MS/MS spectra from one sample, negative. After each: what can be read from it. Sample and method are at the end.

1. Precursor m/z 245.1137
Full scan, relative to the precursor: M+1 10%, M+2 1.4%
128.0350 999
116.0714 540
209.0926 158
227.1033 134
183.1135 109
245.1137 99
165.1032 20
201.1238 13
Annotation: The ion is C10H17N2O5-. Retention 1.6 min. Collision energy 30.
Peak formulas, by exact mass: 116.0714 C5H10NO2- | 128.0350 C5H6NO3- | 183.1135 C9H15N2O2- | 209.0926 C10H13N2O3- | 227.1033 C10H15N2O4- | 245.1137 precursor

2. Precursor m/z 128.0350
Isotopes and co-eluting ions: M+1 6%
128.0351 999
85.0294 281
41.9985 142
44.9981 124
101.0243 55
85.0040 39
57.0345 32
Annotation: The ion is C5H6NO3-. Possibly formed in the source. Retention 1.6 min. Collision energy 30.
Peak formulas, by exact mass: 41.9985 CNO- | 44.9981 CHO2- | 57.0345 C3H5O- | 85.0294 C4H5O2- | 101.0243 C4H5O3- | 128.0351 precursor

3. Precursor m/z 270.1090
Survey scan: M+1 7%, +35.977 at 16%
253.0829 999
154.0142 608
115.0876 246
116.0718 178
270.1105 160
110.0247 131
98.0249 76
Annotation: Tentative composition C11H16N3O5-. Possibly formed in the source. Retention 1.6 min. Collision energy 30.
Peak formulas, by exact mass: 98.0249 C4H4NO2- | 110.0247 C5H4NO2- | 115.0876 C5H11N2O- | 116.0718 C5H10NO2- | 154.0142 C6H4NO4- | 253.0829 C11H13N2O5- | 270.1105 precursor

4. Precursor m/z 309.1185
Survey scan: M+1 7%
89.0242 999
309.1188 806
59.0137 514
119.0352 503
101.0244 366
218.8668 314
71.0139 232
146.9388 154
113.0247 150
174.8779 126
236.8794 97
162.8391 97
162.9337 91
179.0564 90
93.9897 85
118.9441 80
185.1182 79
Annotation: The ion is C12H21O9-. Retention 1.6 min. Collision energy 30.
Peak formulas, by exact mass: 59.0137 C2H3O2- | 71.0139 C3H3O2- | 89.0242 C3H5O3- | 101.0244 C4H5O3- | 113.0247 C5H5O3- | 119.0352 C4H7O4- | 179.0564 C6H11O6- | 185.1182 C10H17O3- | 309.1188 precursor

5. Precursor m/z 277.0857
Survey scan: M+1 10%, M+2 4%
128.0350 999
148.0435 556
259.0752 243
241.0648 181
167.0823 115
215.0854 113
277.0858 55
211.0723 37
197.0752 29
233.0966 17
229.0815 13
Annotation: [M-H]-, C10H18N2O5S, CSCCC(N=C(O)CCC(N)C(=O)O)C(=O)O, gamma-Glutamylmethionine [level 2]. Belongs to Organic acids and derivatives / Carboxylic acids and derivatives. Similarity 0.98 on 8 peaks. Retention 1.6 min. Collision energy 30.
Peak formulas, by exact mass: 128.0350 C5H6NO3- | 148.0435 C5H10NO2S- | 167.0823 C8H11N2O2- | 197.0752 C9H13N2OS- | 211.0723 C9H11N2O4- | 215.0854 C9H15N2O2S- | 241.0648 C10H13N2O3S- | 259.0752 C10H15N2O4S- | 277.0858 precursor

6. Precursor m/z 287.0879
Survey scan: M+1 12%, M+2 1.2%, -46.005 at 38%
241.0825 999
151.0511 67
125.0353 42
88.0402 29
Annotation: The ion is C11H15N2O7-. Class: Pyrimidine nucleosides. Retention 1.7 min. Collision energy 30.
Peak formulas, by exact mass: 125.0353 C5H5N2O2- | 151.0511 C7H7N2O2- | 241.0825 C10H13N2O5-

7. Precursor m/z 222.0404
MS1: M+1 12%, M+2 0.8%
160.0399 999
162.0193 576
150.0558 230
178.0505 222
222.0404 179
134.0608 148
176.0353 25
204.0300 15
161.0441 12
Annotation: The ion is C10H8NO5-. Retention 1.7 min. Collision energy 30.
Peak formulas, by exact mass: 134.0608 C8H8NO- | 150.0558 C8H8NO2- | 160.0399 C9H6NO2- | 178.0505 C9H8NO3- | 222.0404 precursor

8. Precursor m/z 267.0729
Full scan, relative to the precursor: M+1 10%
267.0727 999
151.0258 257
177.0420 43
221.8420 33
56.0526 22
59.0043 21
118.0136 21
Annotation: Ion C10H11N4O5-, likely [M-H]- of C10H12N4O5; structure open. Class: Purine nucleosides. Retention 1.7 min. Collision energy 30.
Peak formulas, by exact mass: 118.0136 C3H4NO4- | 151.0258 C5H3N4O2- | 177.0420 C7H5N4O2- | 267.0727 precursor
Ranked candidates for C10H12N4O5 [M-H]-: O=c1[nH]c(=O)c2ncn(C3CC(O)C(CO)O3)c2[nH]1 0.15 | xanthosine, O=c1nc(O)c2c(ncn2C2CC(O)C(CO)O2)[nH]1 0.05 | O=c1[nH]c2ncn(C3CC(O)C(CO)O3)c(=O)c2[nH]1 0.05 | other 0.75

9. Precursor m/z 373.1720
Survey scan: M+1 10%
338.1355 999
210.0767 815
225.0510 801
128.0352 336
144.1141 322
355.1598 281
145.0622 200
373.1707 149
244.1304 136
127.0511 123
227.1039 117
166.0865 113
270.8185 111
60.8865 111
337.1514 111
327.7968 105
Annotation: Ion C15H25N4O7-, likely [M-H]- of C15H26N4O7; structure open. Retention 1.7 min. Collision energy 30.
Peak formulas, by exact mass: 127.0511 C5H7N2O2- | 128.0352 C5H6NO3- | 144.1141 C6H14N3O- | 145.0622 C5H9N2O3- | 166.0865 C9H12NO2- | 210.0767 C10H12NO4- | 225.0510 C9H9N2O5- | 227.1039 C10H15N2O4- | 244.1304 C10H18N3O4- | 337.1514 C15H21N4O5- | 338.1355 C15H20N3O6- | 373.1707 precursor
Ranked candidates for C15H26N4O7 [M-H]-: Leu-Asp-Gln, CC(C)CC(N)C(=O)NC(CC(=O)O)C(=O)NC(CCC(N)=O)C(=O)O 0.06 | Ile-Asp-Gln, CCC(C)C(N)C(=O)NC(CC(=O)O)C(=O)NC(CCC(N)=O)C(=O)O 0.05 | other 0.89

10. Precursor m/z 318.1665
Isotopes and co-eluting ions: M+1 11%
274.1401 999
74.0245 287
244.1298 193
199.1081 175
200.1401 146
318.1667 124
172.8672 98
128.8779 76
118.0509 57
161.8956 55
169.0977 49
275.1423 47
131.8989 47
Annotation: The ion is C13H24N3O6-. Retention 1.7 min. Collision energy 30.
Peak formulas, by exact mass: 74.0245 C2H4NO2- | 118.0509 C4H8NO3- | 169.0977 C8H13N2O2- | 199.1081 C9H15N2O3- | 200.1401 C9H18N3O2- | 244.1298 C10H18N3O4- | 274.1401 C11H20N3O5- | 318.1667 precursor

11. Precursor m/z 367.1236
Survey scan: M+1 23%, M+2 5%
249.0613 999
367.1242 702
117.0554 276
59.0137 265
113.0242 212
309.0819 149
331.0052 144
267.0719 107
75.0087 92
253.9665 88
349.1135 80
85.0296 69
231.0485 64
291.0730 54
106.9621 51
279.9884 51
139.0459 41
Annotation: The ion is C14H23O11-. Retention 1.8 min. Collision energy 30.
Peak formulas, by exact mass: 59.0137 C2H3O2- | 75.0087 C2H3O3- | 85.0296 C4H5O2- | 113.0242 C5H5O3- | 117.0554 C5H9O3- | 249.0613 C9H13O8- | 267.0719 C9H15O9- | 309.0819 C11H17O10- | 349.1135 C14H21O10- | 367.1242 precursor

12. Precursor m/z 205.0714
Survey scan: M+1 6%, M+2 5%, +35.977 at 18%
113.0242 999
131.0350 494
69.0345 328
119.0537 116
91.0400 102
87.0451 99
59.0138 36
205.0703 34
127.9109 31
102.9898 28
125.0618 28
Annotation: The ion is C8H13O6-. Retention 1.8 min. Collision energy 30.
Peak formulas, by exact mass: 69.0345 C4H5O- | 87.0451 C4H7O2- | 91.0400 C3H7O3- | 113.0242 C5H5O3- | 131.0350 C5H7O4- | 205.0703 precursor

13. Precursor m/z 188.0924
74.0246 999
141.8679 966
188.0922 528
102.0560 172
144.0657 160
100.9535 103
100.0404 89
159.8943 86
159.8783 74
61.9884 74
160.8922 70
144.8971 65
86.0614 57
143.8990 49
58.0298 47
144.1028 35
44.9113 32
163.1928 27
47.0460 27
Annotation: The ion is C8H14NO4-. Class: Carboxylic acids and derivatives. Retention 1.8 min. Collision energy 30.
Peak formulas, by exact mass: 58.0298 C2H4NO- | 74.0246 C2H4NO2- | 86.0614 C4H8NO- | 100.0404 C4H6NO2- | 102.0560 C4H8NO2- | 144.0657 C6H10NO3- | 188.0922 precursor

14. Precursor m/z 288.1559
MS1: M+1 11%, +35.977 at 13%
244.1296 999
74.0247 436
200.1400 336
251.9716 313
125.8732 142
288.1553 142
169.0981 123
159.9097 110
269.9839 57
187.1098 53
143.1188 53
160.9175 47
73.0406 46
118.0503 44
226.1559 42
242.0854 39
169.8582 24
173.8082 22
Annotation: Ion C12H22N3O5-, likely [M-H]- of C12H23N3O5; structure open. Retention 1.8 min. Collision energy 30.
Peak formulas, by exact mass: 73.0406 C2H5N2O- | 74.0247 C2H4NO2- | 118.0503 C4H8NO3- | 143.1188 C7H15N2O- | 169.0981 C8H13N2O2- | 200.1400 C9H18N3O2- | 226.1559 C11H20N3O2- | 244.1296 C10H18N3O4- | 288.1553 precursor

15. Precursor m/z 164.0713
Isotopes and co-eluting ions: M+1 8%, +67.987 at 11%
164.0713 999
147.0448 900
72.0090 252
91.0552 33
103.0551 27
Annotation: The ion is C9H10NO2-. Class: Carboxylic acids and derivatives. Possibly formed in the source. Retention 1.8 min. Collision energy 30.
Peak formulas, by exact mass: 72.0090 C2H2NO2- | 147.0448 C9H7O2- | 164.0713 precursor

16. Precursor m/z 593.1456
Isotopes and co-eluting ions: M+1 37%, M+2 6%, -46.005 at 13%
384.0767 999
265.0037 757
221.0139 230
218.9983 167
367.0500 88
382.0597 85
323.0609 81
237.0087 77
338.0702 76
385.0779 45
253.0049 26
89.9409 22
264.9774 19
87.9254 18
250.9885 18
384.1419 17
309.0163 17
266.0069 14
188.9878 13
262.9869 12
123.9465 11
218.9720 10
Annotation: The ion is best explained as C23H28ClF2N4O10-. Retention 1.8 min. Collision energy 30.
Peak formulas, by exact mass: 338.0702 C15H14ClFN3O3- | 382.0597 C16H14ClFN3O5-

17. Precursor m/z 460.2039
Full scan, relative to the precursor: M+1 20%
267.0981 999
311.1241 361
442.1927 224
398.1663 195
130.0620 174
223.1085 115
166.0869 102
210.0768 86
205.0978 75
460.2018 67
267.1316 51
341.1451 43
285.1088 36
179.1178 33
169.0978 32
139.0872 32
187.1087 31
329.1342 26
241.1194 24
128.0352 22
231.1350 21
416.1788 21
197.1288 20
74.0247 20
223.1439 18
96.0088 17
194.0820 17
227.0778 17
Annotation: Ion C18H30N5O9-, likely [M-H]- of C18H31N5O9; structure open. Class: Polypeptides. Retention 1.9 min. Collision energy 30.
Peak formulas, by exact mass: 130.0620 C4H8N3O2- | 166.0869 C9H12NO2- | 205.0978 C11H13N2O2- | 210.0768 C10H12NO4- | 223.1085 C11H15N2O3- | 267.0981 C12H15N2O5- | 311.1241 C14H19N2O6- | 341.1451 C14H21N4O6- | 398.1663 C16H24N5O7- | 442.1927 C18H28N5O8- | 460.2018 precursor

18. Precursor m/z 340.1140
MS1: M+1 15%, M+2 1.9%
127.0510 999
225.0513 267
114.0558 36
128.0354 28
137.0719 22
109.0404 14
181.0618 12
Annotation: Ion C14H18N3O7-, likely [M-H]- of C14H19N3O7; structure open. Retention 1.9 min. Collision energy 30.
Peak formulas, by exact mass: 127.0510 C5H7N2O2- | 225.0513 C9H9N2O5-
Ranked candidates for C14H19N3O7 [M-H]-: O=C(O)CC(NC(=O)C1CCC(=O)N1)C(=O)N1CCCC1C(=O)O (in silico) 0.23 | other 0.77

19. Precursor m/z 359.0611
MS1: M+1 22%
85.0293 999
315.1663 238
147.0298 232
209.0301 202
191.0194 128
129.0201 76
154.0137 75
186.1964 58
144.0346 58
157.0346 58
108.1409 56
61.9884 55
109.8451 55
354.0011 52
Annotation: Ion C14H15O11-, likely [M-H]- of C14H16O11; structure open. Retention 1.9 min. Collision energy 30.
Peak formulas, by exact mass: 85.0293 C4H5O2- | 129.0201 C5H5O4- | 147.0298 C5H7O5- | 157.0346 C3H9O7- | 191.0194 C6H7O7- | 209.0301 C6H9O8-
Ranked candidates for C14H16O11 [M-H]-: COc1cc(C(=O)OC(C(=O)O)C(O)C(O)C(O)C(=O)O)ccc1O (in silico) 0.19 | other 0.81

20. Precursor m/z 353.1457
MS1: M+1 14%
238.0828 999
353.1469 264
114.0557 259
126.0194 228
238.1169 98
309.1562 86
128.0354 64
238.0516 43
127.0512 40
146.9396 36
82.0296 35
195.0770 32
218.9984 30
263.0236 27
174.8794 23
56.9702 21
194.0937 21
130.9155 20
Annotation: The ion is C15H21N4O6-. Class: Polypeptides. Retention 1.9 min. Collision energy 30.
Peak formulas, by exact mass: 114.0557 C5H8NO2- | 126.0194 C5H4NO3- | 127.0512 C5H7N2O2- | 128.0354 C5H6NO3- | 238.0828 C10H12N3O4- | 309.1562 C14H21N4O4- | 353.1469 precursor

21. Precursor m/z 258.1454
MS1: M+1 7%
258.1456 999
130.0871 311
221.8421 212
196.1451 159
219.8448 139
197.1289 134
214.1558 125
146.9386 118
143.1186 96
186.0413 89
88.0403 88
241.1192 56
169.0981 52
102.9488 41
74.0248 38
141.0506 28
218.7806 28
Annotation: Ion C11H20N3O4-, likely [M-H]- of C11H21N3O4; structure open. Class: Carboxylic acids and derivatives. Retention 2.0 min. Collision energy 30.
Peak formulas, by exact mass: 74.0248 C2H4NO2- | 88.0403 C3H6NO2- | 130.0871 C6H12NO2- | 143.1186 C7H15N2O- | 169.0981 C8H13N2O2- | 196.1451 C10H18N3O- | 197.1289 C10H17N2O2- | 214.1558 C10H20N3O2- | 241.1192 C11H17N2O4- | 258.1456 precursor

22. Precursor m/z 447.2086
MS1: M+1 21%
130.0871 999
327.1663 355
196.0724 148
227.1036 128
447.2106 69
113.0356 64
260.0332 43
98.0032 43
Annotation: Ion C18H31N4O9-, likely [M-H]- of C18H32N4O9; structure open. Retention 2.1 min. Collision energy 30.
Peak formulas, by exact mass: 113.0356 C4H5N2O2- | 130.0871 C6H12NO2- | 196.0724 C8H10N3O3- | 227.1036 C10H15N2O4- | 447.2106 precursor
Ranked candidates for C18H32N4O9 [M-H]-: CC(=O)NC1C(NC(=O)CC(N)C(=O)NC(CC(C)C)C(=O)O)OC(CO)C(O)C1O (in silico) 0.09 | CCC(C)C(NC(=O)C(N)CC(=O)NC1OC(CO)C(O)C(O)C1NC(C)=O)C(=O)O (in silico) 0.04 | other 0.87

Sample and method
Source: Mus musculus
Mass spectrometer: Thermo Orbitrap Exploris 120
Strain: C57BL/6J
Dose: 24 mg/kg
Extract: 80% methanol-water
Material: ileal contents
Time: 8 weeks
Treatment: sodium fluoride (gavage)
Data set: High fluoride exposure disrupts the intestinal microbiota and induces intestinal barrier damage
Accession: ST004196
